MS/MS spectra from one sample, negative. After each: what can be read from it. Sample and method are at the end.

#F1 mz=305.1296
55.925:1 59.014:2 65.006:1 119.050:100[C8H7O-] 145.030:30[C9H5O2-] 159.093:53[C10H11N2-] 162.056:13[C9H8NO2-] 239.282:1 261.148:2 261.186:3 287.166:5 305.130:97[C19H17N2O2- (precursor)]
Interpretation: Ion formula C19H17N2O2-; adduct and structure open. Class: Indoles and derivatives. CE 27.5.

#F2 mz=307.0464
59.014:23[C2H3O2-] 62.003:2 69.035:3 71.014:6[C3H3O2-] 85.030:3 89.024:22[C3H5O3-] 99.081:5 101.025:3 113.024:3 119.035:5 127.076:4 145.087:42 163.041:4 174.032:50[C10H6O3-•] 189.056:100[C11H9O3-] 204.043:21[C11H8O4-•] 219.066:100[C12H11O4-] 263.056:17[C13H11O6-] 307.045:13[C14H11O8- (precursor)]
Interpretation: Tentative composition C14H11O8-. CE 27.5.

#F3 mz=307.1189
85.066:5[C5H9O-] 99.935:1 117.035:5[C8H5O-] 131.071:23[C6H11O3-] 134.037:100[C8H6O2-•] 148.053:2 149.061:11[C9H9O2-] 160.016:34 161.025:5[C9H5O3-] 161.061:2 162.032:5 175.040:97[C10H7O3-] 179.034:2 193.051:77[C10H9O4-] 204.117:2 252.792:1 275.091:2 289.181:2 307.119:59[C16H19O6- (precursor)]
Interpretation: Likely formula C16H20O6 ([M-H]-, ion C16H19O6-). Class: Cinnamic acids and derivatives. CE 27.5.

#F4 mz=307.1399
59.014:30[C2H3O2-] 71.014:12[C3H3O2-] 73.029:1 83.014:2 85.029:2 89.024:21[C3H5O3-] 95.014:1 99.081:10[C6H11O-] 101.024:13[C4H5O3-] 113.024:7[C5H5O3-] 119.035:8[C4H7O4-] 127.076:4[C7H11O2-] 129.092:2[C7H13O2-] 141.092:2 145.087:60[C7H13O3-] 174.032:3 187.097:2 189.055:5[C11H9O3-] 219.066:5[C12H11O4-] 263.056:1 307.140:100[C13H23O8- (precursor)]
Interpretation: Ion formula C13H23O8-; adduct and structure open. Class: Fatty Acyls. CE 27.5.

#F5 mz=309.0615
59.014:2 64.973:1 80.965:1 85.089:1 99.009:2 111.009:2 119.078:1 123.009:2 123.046:1 135.009:2 188.048:4 191.072:2 202.029:2 205.051:6[C11H9O4-] 206.059:2 209.119:2 217.050:2 232.037:63[C12H8O5-•] 247.061:47[C13H11O5-] 250.048:19[C12H10O6-•] 265.072:4[C13H13O6-] 291.051:5[C14H11O7-] 291.197:1 294.040:1 309.062:100[C14H13O8- (precursor)]
Interpretation: Likely formula C14H14O8 ([M-H]-, ion C14H13O8-). CE 27.5.

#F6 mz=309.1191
55.019:1 58.006:1 59.014:55[C2H3O2-] 71.014:25[C3H3O2-] 72.993:1 73.029:5[C3H5O2-] 83.014:2[C4H3O2-] 85.030:4[C4H5O2-] 85.066:1 87.009:1 89.024:42[C3H5O3-] 95.014:1 99.009:1 101.024:27[C4H5O3-] 113.024:14[C5H5O3-] 119.035:18[C4H7O4-] 119.050:3[C8H7O-] 131.035:1 133.030:1 145.014:1 147.066:1 161.045:1 163.040:3[C9H7O3-] 165.019:1 179.057:1 180.834:1 266.242:1 309.119:100[C12H21O9- (precursor)]
Interpretation: Likely formula C12H22O9 ([M-H]-, ion C12H21O9-). CE 27.5.

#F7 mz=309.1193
59.014:71[C2H3O2-] 71.014:24[C3H3O2-] 71.050:1 72.993:1 73.029:6[C3H5O2-] 83.014:3[C4H3O2-] 85.029:6[C4H5O2-] 87.008:1 89.024:38[C3H5O3-] 95.014:2 101.024:25[C4H5O3-] 113.024:12[C5H5O3-] 119.035:13[C4H7O4-] 119.050:4[C8H7O-] 128.035:1 129.056:1 143.035:1 145.014:1 146.082:21 147.066:1 161.046:3[C6H9O5-] 163.039:4[C9H7O3-] 179.056:1 217.120:3 249.097:6[C10H17O7-] 309.118:100[C12H21O9- (precursor)]
Interpretation: Likely formula C12H22O9 ([M-H]-, ion C12H21O9-). CE 27.5.

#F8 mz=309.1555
59.014:100[C2H3O2-] 71.014:3 85.030:1 87.009:1 101.024:2 134.038:9 149.061:1 178.026:1 180.043:1 193.051:12[C10H9O4-] 195.066:3 209.118:1 249.134:7[C11H21O6-]
Interpretation: Ion formula C13H25O8-; adduct and structure open. CE 27.5.

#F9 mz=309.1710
59.014:1 235.135:1 247.170:4[C16H23O2-] 265.181:47[C16H25O3-] 291.160:2[C17H23O4-] 309.171:100[C17H25O5- (precursor)]
Interpretation: Ion formula C17H25O5-; adduct and structure open. CE 27.5.

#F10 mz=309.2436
59.014:5[C2H3O2-] 83.025:2 96.960:3 103.848:1 112.999:1 204.935:2 277.217:99[C18H29O2-] 291.195:2 309.243:100[C19H33O3- (precursor)]
Interpretation: Likely formula C19H34O3 ([M-H]-, ion C19H33O3-). Class: Fatty Acyls. CE 27.5.

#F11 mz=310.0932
53.935:1 59.014:23[C2H3O2-] 71.014:15[C3H3O2-] 85.029:3[C4H5O2-] 89.024:17[C3H5O3-] 101.024:11[C4H5O3-] 101.030:2 113.024:7[C5H5O3-] 116.051:2 119.035:8[C4H7O4-] 120.045:2 132.045:3[C8H6NO-] 144.045:3 146.025:24 147.032:73[C8H5NO2-•] 148.040:13[C8H6NO2-] 160.040:41[C9H6NO2-] 172.040:4[C10H6NO2-] 174.056:7[C10H8NO2-] 179.022:2 202.051:12[C11H8NO3-] 214.051:2 223.919:2 292.089:2 310.093:100[C14H16NO7- (precursor)]
Interpretation: Likely formula C14H17NO7 ([M-H]-, ion C14H16NO7-). CE 27.5.

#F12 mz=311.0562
59.014:45[C2H3O2-] 71.014:4[C3H3O2-] 73.030:2 101.024:3 105.035:2 117.035:8[C8H5O-] 121.901:2 161.024:3[C9H5O3-] 163.040:3 191.036:2 251.112:14 267.162:3 268.038:4 283.061:82[C16H11O5-] 293.140:8 311.056:100[C17H11O6- (precursor)]
Interpretation: Tentative composition C17H11O6-. CE 27.5.
Chance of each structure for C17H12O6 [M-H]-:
- 13% Aloe emodin w-acetate, CC(=O)OCc1cc(O)c2c(c1)C(=O)c1cccc(O)c1C2=O
- 6% COc1cccc2c1C(=O)c1c(O)c(C)c(C=O)c(O)c1C2=O
- 81% something else

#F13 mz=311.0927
59.014:6[C2H3O2-] 93.035:1 121.029:12[C7H5O2-] 131.050:1 143.050:3 145.066:20[C10H9O-] 236.083:1 237.092:100[C16H13O2-] 253.050:4[C15H9O4-] 265.051:3 267.103:32[C17H15O3-] 267.165:1 267.197:10 280.075:1 281.045:8[C16H9O5-] 281.091:3 296.069:4 311.092:15[C18H15O5- (precursor)]
Interpretation: Likely formula C18H16O5 ([M-H]-, ion C18H15O5-). CE 27.5.

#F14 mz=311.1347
59.014:100[C2H3O2-] 71.014:9[C3H3O2-] 73.029:4 85.029:5[C4H5O2-] 89.024:3 101.024:12[C4H5O3-] 113.024:5[C5H5O3-] 119.035:1 161.045:8[C6H9O5-] 251.113:46[C10H19O7-] 311.134:3[C12H23O9- (precursor)]
Interpretation: Ion formula C12H23O9-; adduct and structure open. CE 27.5.

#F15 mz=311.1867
97.066:2 111.081:2 113.097:3 153.128:2 157.087:7[C8H13O3-] 167.144:3 171.102:2 211.134:3 223.207:3 249.186:7[C16H25O2-] 267.197:100[C16H27O3-] 275.166:9[C17H23O3-] 293.176:38[C17H25O4-] 293.212:11 311.186:68[C17H27O5- (precursor)]
Interpretation: Likely formula C17H28O5 ([M-H]-, ion C17H27O5-). CE 27.5.
Chance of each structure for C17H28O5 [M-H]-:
- 35% 11-(2-hydroxy-3,4-dimethyl-5-oxofuran-2-yl)undecanoic acid, CC1=C(C)C(O)(CCCCCCCCCCC(=O)O)OC1=O
- 65% something else

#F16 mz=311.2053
59.014:11[C2H3O2-] 62.060:1 71.014:1 85.012:1 127.846:1 135.983:1 167.108:2 185.137:4[C11H21S-] 234.856:1 251.113:2 269.211:4 277.217:79[C18H29O2-] 311.205:100[C18H31O2S- (precursor)]
Interpretation: Likely formula C18H32O2S ([M-H]-, ion C18H31O2S-). Class: Fatty Acyls. CE 27.5.
Chance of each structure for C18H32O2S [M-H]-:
- 14% 8-[3-[(E)-oct-2-enyl]thiiran-2-yl]octanoic acid, CCCCCC=CCC1SC1CCCCCCCC(=O)O
- 9% 11-(3-pentylthiiran-2-yl)undec-9-enoic acid, CCCCCC1SC1CC=CCCCCCCCC(=O)O
- 77% something else

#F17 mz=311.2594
50.005:1 59.014:7[C2H3O2-] 71.014:8[C3H3O2-] 99.946:1 164.946:1 173.058:1 239.239:8[C16H31O-] 253.219:2[C16H29O2-] 265.254:2[C18H33O-] 267.270:6[C18H35O-] 282.017:2 293.214:2 311.260:100[C19H35O3- (precursor)]
Interpretation: Ion formula C19H35O3-; adduct and structure open. CE 27.5.

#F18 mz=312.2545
61.988:1 83.025:1 106.041:1 125.097:1[C8H13O-] 170.119:4[C9H16NO2-] 171.102:1[C9H15O3-] 195.139:2[C12H19O2-] 268.265:1[C17H34NO-] 270.243:2[C16H32NO2-] 279.233:3 295.228:6[C18H31O3-] 312.255:100[C18H34NO3- (precursor)]
Interpretation: Likely formula C18H35NO3 ([M-H]-, ion C18H34NO3-). CE 27.5.

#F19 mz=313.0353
59.014:7 88.111:1 101.060:1 109.066:3 122.145:1 160.016:6 163.040:9 167.033:2 198.032:10 200.011:1 202.027:14[C11H6O4-•] 209.082:1 214.027:6 226.027:29 233.155:1 242.022:23 256.860:1 270.017:62 274.012:2 285.040:46[C15H9O6-] 295.156:2 298.048:25 313.035:100[C16H9O7- (precursor)]
Interpretation: Likely formula C16H10O7 ([M-H]-, ion C16H9O7-). CE 27.5.

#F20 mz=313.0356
59.014:3 145.915:1 160.017:3 198.032:11 202.028:12[C11H6O4-•] 214.027:9 226.027:24 242.022:23 270.017:50 274.013:2 285.041:46[C15H9O6-] 313.035:100[C16H9O7- (precursor)]
Interpretation: Likely formula C16H10O7 ([M-H]-, ion C16H9O7-). CE 27.5.

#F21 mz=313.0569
59.014:5[C2H3O2-] 71.014:23[C3H3O2-] 84.879:1 107.050:8[C7H7O-] 115.004:10[C4H3O4-] 120.996:2 121.029:31[C7H5O2-] 127.052:1 138.033:5 153.056:50[C8H9O3-] 180.043:5 182.022:7 186.970:1 195.066:16[C10H11O4-] 197.046:100[C9H9O5-] 210.054:3 225.077:18[C11H13O5-] 270.241:1 313.057:2[C13H13O9- (precursor)]
Interpretation: Likely formula C13H14O9 ([M-H]-, ion C13H13O9-). Class: Benzene and substituted derivatives. CE 27.5.
Chance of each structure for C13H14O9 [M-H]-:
- 22% COc1cc(C(=O)OC(CC(=O)O)C(=O)O)cc(OC)c1O (in silico)
- 78% something else

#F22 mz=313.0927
59.014:28[C2H3O2-] 75.009:1 87.009:79[C3H3O3-] 119.050:4 121.029:3 137.025:2 149.061:2 151.040:2 154.027:2 165.019:3 165.056:12[C9H9O3-] 166.027:2 166.063:16[C9H10O3-•] 181.050:7[C9H9O4-] 181.087:2 182.183:2 225.077:100[C11H13O5-] 297.352:2 313.092:41[C14H17O8- (precursor)]
Interpretation: Ion formula C14H17O8-; adduct and structure open. CE 27.5.

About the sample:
Species named by the depositors: Oryza sativa
Mass spectrometer: Q Exactive
Data set: Reference metabolome of Oryza sativa, several tissues, redundant spectra removed
